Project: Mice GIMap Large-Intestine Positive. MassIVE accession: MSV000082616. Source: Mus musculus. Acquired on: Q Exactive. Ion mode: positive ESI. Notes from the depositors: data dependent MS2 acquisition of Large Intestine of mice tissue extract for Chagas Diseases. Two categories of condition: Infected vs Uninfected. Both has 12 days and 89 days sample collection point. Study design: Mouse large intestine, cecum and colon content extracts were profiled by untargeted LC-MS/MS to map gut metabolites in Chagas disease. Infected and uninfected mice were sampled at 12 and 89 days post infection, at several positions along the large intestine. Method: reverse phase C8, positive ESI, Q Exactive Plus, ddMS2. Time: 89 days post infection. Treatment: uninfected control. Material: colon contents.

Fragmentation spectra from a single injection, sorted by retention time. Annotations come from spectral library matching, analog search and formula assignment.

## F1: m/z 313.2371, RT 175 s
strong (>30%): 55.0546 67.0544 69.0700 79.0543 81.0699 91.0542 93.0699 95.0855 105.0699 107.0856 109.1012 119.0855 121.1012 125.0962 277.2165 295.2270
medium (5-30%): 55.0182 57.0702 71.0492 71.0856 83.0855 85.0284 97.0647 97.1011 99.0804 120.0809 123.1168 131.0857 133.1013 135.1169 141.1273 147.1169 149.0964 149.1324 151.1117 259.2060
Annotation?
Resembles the [M+H]+ spectrum of FA 18:2;O (m/z 297.2424); the precursor differs by +O. (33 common, 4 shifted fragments) Likely C18H32O4, observed as [M+H]+. Likely change: an extra oxygen (hydroxylated or oxidized form). The link is tentative.
Assigned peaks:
- 55.0182: C3H3O+
- 55.0546: C4H7+
- 57.0702: C4H9+
- 67.0544: C5H7+
- 69.0700: C5H9+
- 71.0492: C4H7O+
- 71.0856: C5H11+
- 79.0543: C6H7+
- 81.0699: C6H9+
- 83.0855: C6H11+
- 85.0284: C4H5O2+
- 91.0542: C7H7+
- 93.0699: C7H9+
- 95.0855: C7H11+
- 97.0647: C6H9O+
- 97.1011: C7H13+
- 99.0804: C6H11O+
- 105.0699: C8H9+
- 107.0856: C8H11+
- 109.1012: C8H13+
- 119.0855: C9H11+ loss of C9H22O4
- 121.1012: C9H13+ loss of C9H20O4
- 123.1168: C9H15+ loss of C9H18O4
- 125.0962: C8H13O+ loss of C10H20O3
- 131.0857: C10H11+ loss of C8H22O4
- 133.1013: C10H13+ loss of C8H20O4
- 135.1169: C10H15+ loss of C8H18O4
- 147.1169: C11H15+ loss of C7H18O4
- 149.0964: C10H13O+ loss of C8H20O3
- 149.1324: C11H17+ loss of C7H16O4
- 151.1117: C10H15O+ loss of C8H18O3
- 259.2060: C18H27O+ loss of 3 H2O
- 277.2165: C18H29O2+ loss of 2 H2O
- 295.2270: C18H31O3+ loss of H2O

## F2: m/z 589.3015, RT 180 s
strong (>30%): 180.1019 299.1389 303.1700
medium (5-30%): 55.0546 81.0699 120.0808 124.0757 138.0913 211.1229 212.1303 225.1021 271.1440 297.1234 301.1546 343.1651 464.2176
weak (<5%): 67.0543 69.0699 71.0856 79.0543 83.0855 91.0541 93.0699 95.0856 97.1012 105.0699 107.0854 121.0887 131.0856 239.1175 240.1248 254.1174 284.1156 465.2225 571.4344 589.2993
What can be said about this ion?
C33H41N4O6+; most likely C33H40N4O6 as [M+H]+. No structure assigned.
Assigned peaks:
- 55.0546: C4H7+
- 67.0543: C5H7+
- 81.0699: C6H9+
- 97.1012: C7H13+
- 120.0808: C8H10N+
- 124.0757: C7H10NO+
- 138.0913: C8H12NO+
- 180.1019: C10H14NO2+
- 211.1229: C14H15N2+
- 225.1021: C14H13N2O+
- 271.1440: C16H19N2O2+
- 297.1234: C17H17N2O3+
- 299.1389: C17H19N2O3+
- 301.1546: C17H21N2O3+
- 303.1700: C17H23N2O3+
- 343.1651: C19H23N2O4+
- 464.2176: C26H30N3O5+ loss of C7H11NO
- 589.2993: C33H41N4O6+ precursor

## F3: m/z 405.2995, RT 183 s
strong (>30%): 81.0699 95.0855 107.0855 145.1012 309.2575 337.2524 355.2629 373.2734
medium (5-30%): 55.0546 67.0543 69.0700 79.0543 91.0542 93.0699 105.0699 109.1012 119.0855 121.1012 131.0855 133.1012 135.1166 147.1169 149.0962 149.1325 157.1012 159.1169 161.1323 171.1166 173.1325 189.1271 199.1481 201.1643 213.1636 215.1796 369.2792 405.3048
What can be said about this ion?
[M+H]+, C25H40O4, COC(=O)CCC(C)C1CCC2C3CCC4CC(O)CCC4(C)C3CC(=O)C12C, methyl (3alpha)-3-hydroxy-12-oxocholan-24-oate [level 2].
Assigned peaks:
- 81.0699: C6H9+
- 91.0542: C7H7+
- 93.0699: C7H9+
- 95.0855: C7H11+
- 105.0699: C8H9+
- 107.0855: C8H11+
- 109.1012: C8H13+
- 119.0855: C9H11+
- 121.1012: C9H13+
- 131.0855: C10H11+
- 133.1012: C10H13+
- 135.1166: C10H15+
- 145.1012: C11H13+
- 147.1169: C11H15+
- 149.1325: C11H17+
- 157.1012: C12H13+
- 159.1169: C12H15+
- 161.1323: C12H17+
- 171.1166: C13H15+
- 173.1325: C13H17+
- 199.1481: C15H19+
- 201.1643: C15H21+
- 213.1636: C16H21+ loss of C9H20O4
- 215.1796: C16H23+ loss of C9H18O4
- 309.2575: C23H33+ loss of C2H8O4
- 337.2524: C24H33O+ loss of CH8O3
- 355.2629: C24H35O2+ loss of CH6O2
- 369.2792: C25H37O2+ loss of 2 H2O
- 373.2734: C24H37O3+ loss of CH4O
- 405.3048: C25H41O4+ precursor

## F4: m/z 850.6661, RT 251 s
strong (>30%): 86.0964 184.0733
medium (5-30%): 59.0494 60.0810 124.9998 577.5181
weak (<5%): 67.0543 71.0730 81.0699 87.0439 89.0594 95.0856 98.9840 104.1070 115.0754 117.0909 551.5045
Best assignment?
[M+H]+ of PC O-42:5, C50H92NO7P (rule-based lipid annotation).
Assigned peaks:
- 59.0494: C3H7O+
- 60.0810: C3H10N+
- 86.0964: C5H12N+
- 117.0909: C6H13O2+
- 124.9998: C2H6O4P+
- 184.0733: C5H15NO4P+
- 577.5181: C37H69O4+

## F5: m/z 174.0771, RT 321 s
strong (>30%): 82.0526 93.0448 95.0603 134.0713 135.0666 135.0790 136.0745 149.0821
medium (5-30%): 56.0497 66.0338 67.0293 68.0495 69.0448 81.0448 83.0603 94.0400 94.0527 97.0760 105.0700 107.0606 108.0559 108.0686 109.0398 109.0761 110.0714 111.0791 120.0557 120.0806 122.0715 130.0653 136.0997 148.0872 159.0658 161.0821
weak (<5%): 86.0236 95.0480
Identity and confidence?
The ion is C8H8N5+. Possibly formed in the source.
Assigned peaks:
- 66.0338: C4H4N+ loss of C4H4N4
- 67.0293: C3H3N2+ loss of C5H5N3
- 68.0495: C4H6N+ loss of C4H2N4
- 69.0448: C3H5N2+ loss of C5H3N3
- 81.0448: C4H5N2+ loss of C4H3N3
- 93.0448: C5H5N2+ loss of C3H3N3
- 94.0400: C4H4N3+ loss of C4H4N2
- 94.0527: C5H6N2+•
- 107.0606: C6H7N2+ loss of C2HN3
- 108.0559: C5H6N3+ loss of C3H2N2
- 120.0557: C6H6N3+ loss of C2H2N2
- 134.0713: C7H8N3+ loss of CN2
- 135.0666: C6H7N4+ loss of C2HN

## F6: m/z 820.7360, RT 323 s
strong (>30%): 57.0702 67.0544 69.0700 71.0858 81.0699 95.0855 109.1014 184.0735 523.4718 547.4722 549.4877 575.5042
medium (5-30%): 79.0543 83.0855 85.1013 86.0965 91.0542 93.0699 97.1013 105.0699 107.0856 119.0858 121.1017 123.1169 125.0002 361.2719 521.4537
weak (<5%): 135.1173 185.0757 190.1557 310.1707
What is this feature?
Level 4: C51H98NO6+.
Assigned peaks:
- 57.0702: C4H9+
- 67.0544: C5H7+
- 69.0700: C5H9+
- 71.0858: C5H11+
- 79.0543: C6H7+
- 81.0699: C6H9+
- 83.0855: C6H11+
- 85.1013: C6H13+
- 86.0965: C5H12N+
- 91.0542: C7H7+
- 93.0699: C7H9+
- 95.0855: C7H11+
- 97.1013: C7H13+
- 105.0699: C8H9+
- 107.0856: C8H11+
- 109.1014: C8H13+
- 119.0858: C9H11+
- 121.1017: C9H13+
- 123.1169: C9H15+
- 135.1173: C10H15+
- 184.0735: C9H12O4+•
- 523.4718: C33H63O4+
- 547.4722: C35H63O4+
- 549.4877: C35H65O4+
- 575.5042: C37H67O4+
